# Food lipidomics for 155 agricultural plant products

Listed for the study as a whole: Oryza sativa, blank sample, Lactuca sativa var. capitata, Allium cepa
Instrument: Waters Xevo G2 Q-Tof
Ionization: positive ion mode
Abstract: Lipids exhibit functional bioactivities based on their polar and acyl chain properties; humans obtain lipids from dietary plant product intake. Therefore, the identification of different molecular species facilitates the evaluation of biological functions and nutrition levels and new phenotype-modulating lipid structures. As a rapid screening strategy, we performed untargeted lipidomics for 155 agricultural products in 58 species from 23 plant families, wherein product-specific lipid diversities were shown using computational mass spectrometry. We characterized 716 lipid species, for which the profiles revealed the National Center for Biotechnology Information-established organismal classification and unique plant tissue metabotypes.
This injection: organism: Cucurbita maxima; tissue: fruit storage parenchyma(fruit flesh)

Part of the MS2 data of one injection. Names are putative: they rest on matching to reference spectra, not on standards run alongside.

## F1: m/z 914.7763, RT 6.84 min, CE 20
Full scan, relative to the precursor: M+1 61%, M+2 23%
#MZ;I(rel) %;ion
121.1026;7;
147.1140;11;
241.1940;11;C18H25+
259.2050;44;C18H27O+
260.2059;6;
265.2514;10;C18H33O+
277.2139;9;
315.2321;13;C21H31O2+
339.2857;8;
597.4837;45;C39H65O4+
598.4871;21;
599.4939;17;C38H65NO4+•
601.5150;10;C39H69O4+
603.5295;44;
604.5228;14;
879.7405;100;C57H99O6+ (loss of H2O + NH3)
880.7448;67;C56H98NO6+ (loss of CH6O)
881.7416;23;C56H99NO6+•
Interpretation: Composition C57H104NO7+; not identified further. Likely class: Glycerolipids. (p = 0.99)

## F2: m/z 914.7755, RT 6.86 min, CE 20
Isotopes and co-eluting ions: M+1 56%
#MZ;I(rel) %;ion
179.1352;20;
241.1922;13;
259.2041;37;C18H27O+
315.2369;17;
597.4910;51;C39H65O4+
598.4828;15;C38H64NO4+
598.5098;11;
599.5001;12;C39H67O4+
601.5254;13;
602.5239;19;C39H70O4+•
603.5340;42;C39H71O4+
604.5258;13;
614.4835;14;
615.4850;17;C38H65NO5+•
615.5035;11;
879.7416;100;C57H99O6+ (loss of H2O + NH3)
880.7475;65;C57H100O6+•
881.7521;23;
Interpretation: Composition C57H104NO7+; not identified further. Likely class: Glycerolipids. (p = 0.99)

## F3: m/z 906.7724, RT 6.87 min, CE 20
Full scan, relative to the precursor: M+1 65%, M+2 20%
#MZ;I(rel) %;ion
161.1335;11;C12H17+
259.2065;13;C18H27O+
261.2208;22;C18H29O+
262.2294;11;C18H30O+•
277.2209;32;
573.4915;14;C37H65O4+
577.5173;100;C37H69O4+
578.5177;41;
589.4762;42;
590.4902;18;C37H66O5+•
599.5182;12;
615.4963;76;
616.5086;19;C39H68O5+•
617.4969;11;C35H69O8+
855.7145;14;
855.7531;11;
856.7426;12;C54H98NO6+ (loss of CH6O2)
871.7186;16;
Interpretation: Composition C55H104NO8+; not identified further. Likely class: Glycerolipids. (p = 0.98)

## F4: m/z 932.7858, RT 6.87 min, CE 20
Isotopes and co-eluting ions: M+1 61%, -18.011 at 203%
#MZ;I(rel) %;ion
261.2218;26;C18H29O+
265.2502;9;
277.2152;31;C18H29O2+
339.2924;9;
533.4131;13;
599.5071;34;C39H67O4+
600.5070;13;
601.5266;11;
603.5306;67;C39H71O4+
604.5358;27;
605.5450;14;
615.4963;100;C39H67O5+
616.4989;39;
815.6778;9;
881.7420;15;
897.7747;12;
898.7577;11;
932.7908;11;precursor
Interpretation: [M+NH4]+ of C57H102O8. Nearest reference: TG 54:4;O2; the fit is partial.

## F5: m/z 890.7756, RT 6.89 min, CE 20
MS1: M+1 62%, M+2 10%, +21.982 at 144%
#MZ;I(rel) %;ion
149.1334;15;C11H17+
163.1473;12;C12H19+
243.2112;36;C18H27+
261.2205;100;C18H29O+
317.2573;13;
573.4550;15;
573.4803;42;
573.5037;22;
574.4925;36;C37H66O4+•
577.5132;64;
578.5264;20;
599.5054;99;
600.5178;44;C35H70NO6+
837.7057;23;
837.7542;17;C52H101O7+ (loss of C3H3N)
855.7309;60;
855.7646;41;C55H101NO5+•
856.7379;77;C54H98NO6+ (loss of CH6O)
Interpretation: Composition C55H104NO7+; not identified further. Likely class: Glycerolipids. (p = 0.98)

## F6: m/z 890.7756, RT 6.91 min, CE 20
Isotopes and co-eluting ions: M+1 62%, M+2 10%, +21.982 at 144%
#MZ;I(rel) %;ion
121.0967;13;
163.1512;13;
243.2086;26;
261.2227;100;C18H29O+
262.2238;13;
317.2517;22;
318.2498;15;
573.4865;70;C37H65O4+
574.4843;25;C36H64NO4+
575.5027;15;C37H67O4+
577.5187;69;C37H69O4+
578.5198;41;
599.5019;69;
600.5000;27;
837.7453;14;
855.7095;24;
855.7469;91;C55H99O6+ (loss of H2O + NH3)
856.7432;72;C54H98NO6+ (loss of CH6O)
Interpretation: Composition C55H104NO7+; not identified further. Likely class: Glycerolipids. (p = 0.98)

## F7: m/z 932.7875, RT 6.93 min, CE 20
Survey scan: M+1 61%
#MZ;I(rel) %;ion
149.1305;10;
261.2203;15;C18H29O+
265.2566;9;
277.2182;21;
339.2787;16;
599.5012;30;C39H67O4+
600.5095;11;C39H68O4+•
603.5330;100;C39H71O4+
604.5131;13;
604.5406;30;C39H72O4+•
605.5452;10;
615.4977;99;C39H67O5+
616.4735;9;
616.5053;31;C39H68O5+•
881.7608;33;
882.7573;11;
897.7519;13;C57H101O7+ (loss of H2O + NH3)
898.7452;14;C56H100NO7+ (loss of CH6O)
Interpretation: Tentative: TG 54:4;O2 (C57H102O8, [M+NH4]+). Compound class: triacylglycerol.

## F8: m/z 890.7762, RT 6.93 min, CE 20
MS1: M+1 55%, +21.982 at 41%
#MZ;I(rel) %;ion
149.1340;7;
163.1500;8;
243.2117;22;C18H27+
261.2219;61;C18H29O+
262.2264;14;
313.2794;7;
317.2469;15;C21H33O2+
573.4828;51;
574.4889;16;
575.4861;13;
577.5193;65;C37H69O4+
578.5239;23;
599.4983;79;
600.5049;32;
837.7315;11;C55H97O5+ (loss of 2 H2O + NH3)
855.7439;100;C55H99O6+ (loss of H2O + NH3)
856.7447;55;C54H98NO6+ (loss of CH6O)
857.7512;14;
Interpretation: Composition C55H104NO7+; not identified further. Likely class: Glycerolipids. (p = 0.98)

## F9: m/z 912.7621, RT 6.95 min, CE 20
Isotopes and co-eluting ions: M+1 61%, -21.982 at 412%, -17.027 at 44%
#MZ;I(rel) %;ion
219.1710;16;C13H24NaO+
275.1940;11;
277.2209;64;
601.5074;23;
601.5373;14;C36H73O6+
602.5068;9;
602.5250;23;
603.5110;9;
603.5413;32;
604.5389;19;
613.4796;100;C37H66NaO5+
614.4812;31;
614.5106;10;
615.4968;78;
616.5000;39;
895.7236;15;
895.7636;29;C55H102NNaO6+•
896.7289;18;C54H99NNaO7+ (loss of CH4)
Interpretation: Composition C55H103NNaO7+; not identified further. This ion alone may not settle the call. (p = 0.96)

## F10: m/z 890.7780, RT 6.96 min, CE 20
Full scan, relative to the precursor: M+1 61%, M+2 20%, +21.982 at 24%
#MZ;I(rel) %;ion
163.1468;14;
243.2106;27;C18H27+
261.2209;77;C18H29O+
262.2290;15;C18H30O+•
313.2755;11;C19H37O3+
317.2497;18;C21H33O2+
339.2928;18;C24H37N+•
573.4837;52;
573.5168;13;
574.4802;17;
577.5180;88;C37H69O4+
578.5239;38;
579.5191;12;
599.5007;83;
600.5001;42;
837.7362;16;C55H97O5+ (loss of 2 H2O + NH3)
855.7384;100;C55H99O6+ (loss of H2O + NH3)
856.7405;56;C54H98NO6+ (loss of CH6O)
Interpretation: Composition C55H104NO7+; not identified further. Likely class: Glycerolipids. (p = 0.98)

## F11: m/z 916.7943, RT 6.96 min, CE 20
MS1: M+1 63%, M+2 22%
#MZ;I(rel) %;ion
243.2133;13;
261.2204;35;C18H29O+
262.2238;9;
265.2541;7;C18H33O+
317.2500;10;
339.2863;17;
599.5041;77;C39H67O4+
600.5057;43;
601.5123;14;
602.5173;4;
603.5023;12;C38H67O5+
603.5309;38;C39H71O4+
604.5399;14;C39H72O4+•
863.7394;6;
864.7547;8;
881.7563;100;C57H101O6+ (loss of H2O + NH3)
882.7616;64;C57H102O6+•
883.7698;16;
Interpretation: Best ion formula, uncertain: C57H106NO7+.

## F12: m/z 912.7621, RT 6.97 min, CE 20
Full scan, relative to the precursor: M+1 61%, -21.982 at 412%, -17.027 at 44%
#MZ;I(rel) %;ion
133.0946;15;
151.1162;13;
219.1700;12;
219.1811;18;
277.2093;65;
599.4872;9;
601.5178;67;
602.5079;30;C36H69NNaO4+
602.5417;7;
603.4972;9;
603.5332;47;
613.4780;100;C37H66NaO5+
614.4849;55;C37H67NaO5+•
615.5009;79;C39H67O5+
616.5093;20;C39H68O5+•
895.7072;22;
895.7637;10;
896.7451;19;C55H101NaO7+•
Interpretation: Composition C55H103NNaO7+; not identified further. This ion alone may not settle the call. (p = 0.96)

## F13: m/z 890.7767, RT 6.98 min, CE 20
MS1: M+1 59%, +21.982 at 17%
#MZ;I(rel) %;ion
243.2106;23;C18H27+
261.2209;73;C18H29O+
262.2254;15;
313.2671;11;
317.2459;14;C21H33O2+
339.2898;12;C21H39O3+
573.4846;57;C37H65O4+
574.4913;19;
577.5169;92;C37H69O4+
578.5127;45;C36H68NO4+
599.5018;72;
600.5013;31;
600.5228;14;C35H70NO6+
837.7252;10;
838.7329;16;C54H96NO5+ (loss of CH8O2)
855.7402;100;C55H99O6+ (loss of H2O + NH3)
856.7419;65;C54H98NO6+ (loss of CH6O)
857.7489;23;C54H99NO6+•
Interpretation: Composition C55H104NO7+; not identified further. (p = 0.98)

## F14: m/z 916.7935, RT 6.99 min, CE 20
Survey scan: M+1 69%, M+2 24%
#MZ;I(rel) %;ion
149.1351;5;
243.2115;17;C18H27+
261.2203;43;C18H29O+
262.2249;9;
265.2552;9;
317.2485;11;C21H33O2+
339.2885;17;C21H39O3+
525.4737;7;
599.5015;100;C39H67O4+
600.5037;41;
601.5140;15;
603.5325;45;C39H71O4+
604.5314;20;C38H70NO4+
863.7523;8;C57H99O5+ (loss of 2 H2O + NH3)
864.7421;6;C56H98NO5+ (loss of CH8O2)
881.7563;95;C57H101O6+ (loss of H2O + NH3)
882.7584;62;C56H100NO6+ (loss of CH6O)
883.7588;19;
Interpretation: Composition C57H106NO7+; not identified further. (p = 0.94)

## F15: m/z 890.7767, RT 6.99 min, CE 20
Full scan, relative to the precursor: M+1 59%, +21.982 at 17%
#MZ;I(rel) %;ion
243.2098;32;C18H27+
261.2208;71;C18H29O+
339.2860;14;
573.4841;64;C37H65O4+
574.4926;23;C37H66O4+•
575.4969;13;
577.4993;26;
577.5230;100;C37H69O4+
578.5180;33;C36H68NO4+
578.5442;13;
599.5037;100;
600.4943;30;
837.7335;29;C55H97O5+ (loss of 2 H2O + NH3)
855.7246;51;
855.7539;73;
856.7341;45;C54H98NO6+ (loss of CH6O)
856.7676;25;
857.7506;29;C54H99NO6+•
Interpretation: Composition C55H104NO7+; not identified further. Likely class: Glycerolipids. (p = 0.98)

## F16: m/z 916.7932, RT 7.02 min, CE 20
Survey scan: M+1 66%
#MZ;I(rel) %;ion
135.1180;7;
149.1336;6;C11H17+
243.2072;11;
243.2210;8;
261.2212;44;C18H29O+
262.2219;7;
317.2491;14;C21H33O2+
339.2883;19;C21H39O3+
599.5027;100;C39H67O4+
600.5028;42;C38H66NO4+
601.5123;18;
603.5336;58;C39H71O4+
604.5352;26;
863.7379;10;
864.7437;8;C56H98NO5+ (loss of CH8O2)
881.7546;99;C57H101O6+ (loss of H2O + NH3)
882.7631;66;C57H102O6+•
883.7626;21;C56H101NO6+•
Interpretation: Composition C57H106NO7+; not identified further. Likely class: Glycerolipids. (p = 0.94)

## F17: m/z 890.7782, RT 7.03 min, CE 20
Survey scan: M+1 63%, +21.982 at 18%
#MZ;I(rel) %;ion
233.2265;20;C17H29+
259.2057;16;C18H27O+
261.2223;50;C18H29O+
313.2770;19;C22H35N+•
317.2428;21;
339.2856;48;
573.4995;22;
574.4945;22;C37H66O4+•
577.5198;99;C37H69O4+
578.5281;33;
599.4957;50;
599.5223;21;C36H71O6+
600.5057;31;
837.7282;24;C55H97O5+ (loss of 2 H2O + NH3)
855.7468;100;C55H99O6+ (loss of H2O + NH3)
856.7230;30;
856.7556;30;C55H100O6+•
857.7507;20;C54H99NO6+•
Interpretation: Composition C55H104NO7+; not identified further. (p = 0.98)

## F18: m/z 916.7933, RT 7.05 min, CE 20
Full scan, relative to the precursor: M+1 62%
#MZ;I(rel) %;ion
149.1334;7;C11H17+
163.1486;6;C12H19+
243.2118;12;C18H27+
261.2208;40;C18H29O+
262.2248;12;
317.2503;15;
339.2903;17;C21H39O3+
599.5014;91;C39H67O4+
600.5082;37;C39H68O4+•
601.5125;18;
603.5284;68;
604.5367;26;
863.7399;11;
864.7475;9;C56H98NO5+ (loss of CH8O2)
881.7559;100;C57H101O6+ (loss of H2O + NH3)
882.7594;80;C56H100NO6+ (loss of CH6O)
883.7602;24;
883.7891;9;
Interpretation: Composition C57H106NO7+; not identified further. Likely class: Glycerolipids. (p = 0.94)

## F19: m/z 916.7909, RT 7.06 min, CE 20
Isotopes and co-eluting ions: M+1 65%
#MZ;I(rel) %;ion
163.1586;7;
243.2090;16;
261.2224;33;C18H29O+
317.2578;6;
339.2835;24;
599.4995;90;C39H67O4+
600.4982;33;C38H66NO4+
601.5189;15;C39H69O4+
602.5223;6;
603.5143;25;
603.5380;47;C39H71O4+
604.5394;21;
605.5562;6;
863.7521;11;C57H99O5+ (loss of 2 H2O + NH3)
881.7543;100;C57H101O6+ (loss of H2O + NH3)
882.7172;10;
882.7618;65;C57H102O6+•
883.7663;21;
Interpretation: Composition C57H106NO7+; not identified further. Likely class: Glycerolipids. (p = 0.94)

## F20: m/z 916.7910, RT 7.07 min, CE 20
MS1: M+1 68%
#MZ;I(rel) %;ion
243.2126;9;
261.2202;29;C18H29O+
262.2314;9;
317.2519;6;
339.2844;9;
599.4992;66;
600.4944;17;
600.5271;8;
601.5096;15;C38H67NO4+•
603.5314;50;C39H71O4+
604.5317;16;C38H70NO4+
853.7283;6;C55H97O6+ (loss of C2H9NO)
864.7609;8;C53H102NO7+ (loss of C4H4)
881.7584;100;C57H101O6+ (loss of H2O + NH3)
882.7588;62;C56H100NO6+ (loss of CH6O)
883.7313;14;
883.7670;11;C56H101NO6+•
883.7922;6;
Interpretation: Composition C57H106NO7+; not identified further. Likely class: Glycerolipids. (p = 0.94)
